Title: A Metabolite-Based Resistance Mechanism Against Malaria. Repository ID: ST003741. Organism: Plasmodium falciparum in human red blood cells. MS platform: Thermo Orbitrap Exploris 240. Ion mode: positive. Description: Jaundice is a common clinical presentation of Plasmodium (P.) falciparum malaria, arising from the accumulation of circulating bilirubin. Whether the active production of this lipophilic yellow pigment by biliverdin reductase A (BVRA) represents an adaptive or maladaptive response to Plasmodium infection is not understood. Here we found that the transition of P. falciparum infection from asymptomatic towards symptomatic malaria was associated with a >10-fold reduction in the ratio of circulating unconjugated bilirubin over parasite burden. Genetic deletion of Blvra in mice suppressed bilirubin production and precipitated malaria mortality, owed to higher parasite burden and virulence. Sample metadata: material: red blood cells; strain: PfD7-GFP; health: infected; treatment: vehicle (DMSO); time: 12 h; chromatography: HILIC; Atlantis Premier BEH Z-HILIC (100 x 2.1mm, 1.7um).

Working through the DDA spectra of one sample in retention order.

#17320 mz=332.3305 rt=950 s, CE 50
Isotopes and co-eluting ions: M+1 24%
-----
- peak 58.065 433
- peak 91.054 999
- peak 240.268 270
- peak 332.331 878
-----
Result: Benzyl-dimethyl-tetradecylammonium, CCCCCCCCCCCCCC[N+](C)(C)Cc1ccccc1 or a close isomer (C23H42N, [M]+). Class: Benzene and substituted derivatives.
Fragment ions: 332.331 C23H42N+ (precursor) | 240.268 C16H34N+ (loss of C7H8) | 91.054 C7H7+ | 58.065 C3H8N+
Possible structures for C23H42N [M]+ (probability): Benzyl-dimethyl-tetradecylammonium, CCCCCCCCCCCCCC[N+](C)(C)Cc1ccccc1 (96%) | something else (4%)

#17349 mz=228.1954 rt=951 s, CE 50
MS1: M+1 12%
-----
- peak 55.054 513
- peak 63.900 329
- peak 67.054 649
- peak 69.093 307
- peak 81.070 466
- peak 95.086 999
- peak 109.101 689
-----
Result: Composition C13H26NO2+; not identified further.
Fragment ions: 109.101 C8H13+ (loss of C5H13NO2) | 95.086 C7H11+ (loss of C6H15NO2) | 81.070 C6H9+ (loss of C7H17NO2) | 67.054 C5H7+ (loss of C8H19NO2) | 55.054 C4H7+ (loss of C9H19NO2)

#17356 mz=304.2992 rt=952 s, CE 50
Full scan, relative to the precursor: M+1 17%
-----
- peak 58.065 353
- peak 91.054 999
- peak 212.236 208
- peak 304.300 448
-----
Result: Benzododecinium, CCCCCCCCCCCC[N+](C)(C)Cc1ccccc1 or a close isomer (C21H38N, [M]+). Class: Benzene and substituted derivatives.
Fragment ions: 304.300 C21H38N+ (precursor) | 212.236 C14H30N+ (loss of C7H8) | 91.054 C7H7+ | 58.065 C3H8N+
Possible structures for C21H38N [M]+ (probability): Benzododecinium, CCCCCCCCCCCC[N+](C)(C)Cc1ccccc1 (97%) | something else (3%)

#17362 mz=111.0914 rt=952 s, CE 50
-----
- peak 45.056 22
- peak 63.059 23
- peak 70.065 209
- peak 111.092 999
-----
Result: Composition C6H11N2+; not identified further.
Fragment ions: 111.092 C6H11N2+ (precursor) | 70.065 C4H8N+ (loss of C2H3N)

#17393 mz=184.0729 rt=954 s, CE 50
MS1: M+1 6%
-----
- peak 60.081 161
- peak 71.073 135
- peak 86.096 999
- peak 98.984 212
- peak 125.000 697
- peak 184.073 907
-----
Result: Composition C5H15NO4P+; not identified further.
Fragment ions: 184.073 C5H15NO4P+ (precursor) | 125.000 C2H6O4P+ (loss of C3H9N) | 98.984 H4O4P+ (loss of C5H11N) | 86.096 C5H12N+ (loss of H3PO4) | 60.081 C3H10N+ (loss of C2H5O4P)

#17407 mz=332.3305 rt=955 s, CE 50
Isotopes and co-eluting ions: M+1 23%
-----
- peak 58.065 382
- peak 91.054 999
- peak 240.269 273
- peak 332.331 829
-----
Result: Benzyl-dimethyl-tetradecylammonium, CCCCCCCCCCCCCC[N+](C)(C)Cc1ccccc1 or a close isomer (C23H42N, [M]+). Class: Benzene and substituted derivatives.
Fragment ions: 332.331 C23H42N+ (precursor) | 240.269 C16H34N+ (loss of C7H8) | 91.054 C7H7+ | 58.065 C3H8N+
Possible structures for C23H42N [M]+ (probability): Benzyl-dimethyl-tetradecylammonium, CCCCCCCCCCCCCC[N+](C)(C)Cc1ccccc1 (96%) | something else (4%)

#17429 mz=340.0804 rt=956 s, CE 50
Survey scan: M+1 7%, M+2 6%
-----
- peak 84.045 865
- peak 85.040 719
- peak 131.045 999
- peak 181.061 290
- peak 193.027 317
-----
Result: Tentative composition C10H18N3O8S+.
Fragment ions: 193.027 C5H9N2O4S+ (loss of C5H9NO4) | 181.061 C8H9N2O3+ (loss of C2H9NO5S) | 131.045 C4H7N2O3+ | 85.040 C3H5N2O+ | 84.045 C4H6NO+
Possible structures for C10H17N3O8S [M+H]+ (probability): NC(CCC(=O)NC(CS(=O)O)C(=O)NCC(=O)O)C(=O)O (36%) | something else (64%)

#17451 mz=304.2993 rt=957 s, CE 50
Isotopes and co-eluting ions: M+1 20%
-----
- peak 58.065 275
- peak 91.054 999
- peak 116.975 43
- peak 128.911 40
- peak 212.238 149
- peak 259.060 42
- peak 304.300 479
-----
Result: Benzododecinium, CCCCCCCCCCCC[N+](C)(C)Cc1ccccc1 or a close isomer (C21H38N, [M]+). Class: Benzene and substituted derivatives.
Fragment ions: 304.300 C21H38N+ (precursor) | 212.238 C14H30N+ (loss of C7H8) | 91.054 C7H7+ | 58.065 C3H8N+
Possible structures for C21H38N [M]+ (probability): Benzododecinium, CCCCCCCCCCCC[N+](C)(C)Cc1ccccc1 (97%) | something else (3%)

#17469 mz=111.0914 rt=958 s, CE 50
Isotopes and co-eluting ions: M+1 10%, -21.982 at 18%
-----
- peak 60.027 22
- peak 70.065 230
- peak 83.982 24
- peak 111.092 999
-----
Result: Composition C6H11N2+; not identified further.
Fragment ions: 111.092 C6H11N2+ (precursor) | 70.065 C4H8N+ (loss of C2H3N)

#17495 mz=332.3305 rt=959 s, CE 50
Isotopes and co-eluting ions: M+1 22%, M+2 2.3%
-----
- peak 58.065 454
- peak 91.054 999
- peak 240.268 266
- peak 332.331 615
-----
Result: Benzyl-dimethyl-tetradecylammonium, CCCCCCCCCCCCCC[N+](C)(C)Cc1ccccc1 or a close isomer (C23H42N, [M]+). Class: Benzene and substituted derivatives.
Fragment ions: 332.331 C23H42N+ (precursor) | 240.268 C16H34N+ (loss of C7H8) | 91.054 C7H7+ | 58.065 C3H8N+
Possible structures for C23H42N [M]+ (probability): Benzyl-dimethyl-tetradecylammonium, CCCCCCCCCCCCCC[N+](C)(C)Cc1ccccc1 (96%) | something else (4%)

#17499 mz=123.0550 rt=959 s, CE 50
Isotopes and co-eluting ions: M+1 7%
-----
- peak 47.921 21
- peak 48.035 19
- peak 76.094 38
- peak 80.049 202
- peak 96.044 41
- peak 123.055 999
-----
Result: Likely formula C6H6N2O ([M+H]+, ion C6H7N2O+).
Fragment ions: 123.055 C6H7N2O+ (precursor) | 96.044 C5H6NO+ (loss of HCN) | 80.049 C5H6N+ (loss of HNCO)
Possible structures for C6H6N2O [M+H]+ (probability): Nicotinamide, NC(=O)c1cccnc1 (49%) | Isonicotinamide, NC(=O)c1ccncc1 (31%) | something else (20%)

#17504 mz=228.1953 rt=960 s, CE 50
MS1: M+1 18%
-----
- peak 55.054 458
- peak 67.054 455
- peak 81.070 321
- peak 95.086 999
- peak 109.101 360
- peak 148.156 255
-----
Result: Composition C13H26NO2+; not identified further.
Fragment ions: 109.101 C8H13+ (loss of C5H13NO2) | 95.086 C7H11+ (loss of C6H15NO2) | 81.070 C6H9+ (loss of C7H17NO2) | 67.054 C5H7+ (loss of C8H19NO2) | 55.054 C4H7+ (loss of C9H19NO2)
